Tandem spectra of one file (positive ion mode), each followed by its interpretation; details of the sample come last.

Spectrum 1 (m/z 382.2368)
[81.0697, 39] (C6H9+), [95.0851, 11] (C7H11+), [98.0235, 33] (C4H4NO2+), [197.1325, 20] (C15H17+), [199.1475, 30] (C15H19+), [211.1475, 22] (C16H19+), [213.1625, 11] (C16H21+), [227.1420, 11] (C16H19O+), [239.1782, 38] (C18H23+), [240.1867, 11] (C18H24+•),
[258.1488, 17] (C16H20NO2+), [270.1483, 36] (C17H20NO2+), [279.1739, 22] (C20H23O+), [281.1888, 26] (C20H25O+), [282.1480, 11] (C18H20NO2+), [296.1641, 30] (C19H22NO2+ (loss of C5H10O)), [302.1741, 25] (C18H24NO3+ (loss of C6H8)), [307.1676, 11] (C21H23O2+ (loss of C3H9NO)), [314.1740, 58] (C19H24NO3+ (loss of C5H8)), [338.2118, 34] (C22H28NO2+ (loss of C2H4O)),
[340.1903, 23] (C21H26NO3+ (loss of C3H6)), [382.2362, 100] (C24H32NO3+ precursor)
Result: Ion formula C24H32NO3+; adduct and structure open. Elutes at 377 s.

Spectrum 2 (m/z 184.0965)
[67.0542, 5] (C5H7+), [72.0807, 4] (C4H10N+), [81.0697, 13] (C6H9+), [83.0489, 3] (C5H7O+), [93.0696, 5] (C7H9+ (loss of C2H5NO3)), [97.0646, 5] (C6H9O+ (loss of C3H5NO2)), [111.0438, 6] (C6H7O2+ (loss of C3H7NO)), [121.0645, 4] (C8H9O+ (loss of CH5NO2)), [121.1009, 12], [123.0437, 8] (C7H7O2+ (loss of C2H7NO)),
[123.1164, 4], [125.0594, 36] (C7H9O2+ (loss of C2H5NO)), [139.0750, 44] (C8H11O2+ (loss of CH3NO)), [141.0541, 3] (C7H9O3+ (loss of C2H5N)), [142.0493, 4] (C6H8NO3+ (loss of C3H6)), [142.0859, 4] (C7H12NO2+ (loss of C2H2O)), [157.0855, 6] (C8H13O3+ (loss of HCN)), [165.0907, 5], [166.0854, 11] (C9H12NO2+ (loss of H2O)), [167.0698, 26] (C9H11O3+ (loss of NH3)),
[167.1061, 8], [184.0959, 100] (C9H14NO3+ precursor)
Result: Ion formula C9H14NO3+; adduct and structure open. Elutes at 378 s.

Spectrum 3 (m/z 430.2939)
[105.0696, 6] (C8H9+), [119.0852, 5] (C9H11+), [143.0853, 4] (C11H11+), [161.1320, 10] (C12H17+), [163.1478, 6] (C12H19+), [170.1171, 28] (C9H16NO2+ (*c1c(O)c(C(C)CC)n(C)c1O)), [171.1169, 4] (C13H15+), [182.1170, 27] (C10H16NO2+), [196.0963, 6] (C10H14NO3+ (*C(=O)c1c(O)c(C(C)CC)n(C)c1O)), [196.1328, 7] (C11H18NO2+),
[213.1632, 4] (C16H21+), [214.1068, 100] (C10H16NO4+), [215.1101, 6], [225.1631, 6] (C17H21+), [316.2256, 4] (C20H30NO2+), [340.2260, 9] (C22H30NO2+ (loss of C4H10O2)), [355.2130, 5], [358.2367, 7] (C22H32NO3+ (*C1C=CC2CC(C)CC(C)C2C1C(=O)c1c(O)c(C(C)CC)n(C)c1O)), [394.2728, 11] (C26H36NO2+ (loss of 2 H2O)), [412.2832, 50] (C26H38NO3+ (loss of H2O)),
[413.2865, 9], [430.2934, 6] (C26H40NO4+ precursor)
Result: Level 2: C26H39NO4 | [M+H]+ | CCC(C)c1c(O)c(C(=O)C2C3C(C)CC(C)CC3C=CC2C2(C)OC2C)c(O)n1C. Elutes at 379 s.

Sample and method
Mass spectrometer: Q Exactive
Run details: method: C18 reverse phase, positive ESI, Q Exactive; run type: pooled QC
Title: Chemical and Genetic Fungal Diversity
Keywords: LCMS, ALTERNARIA
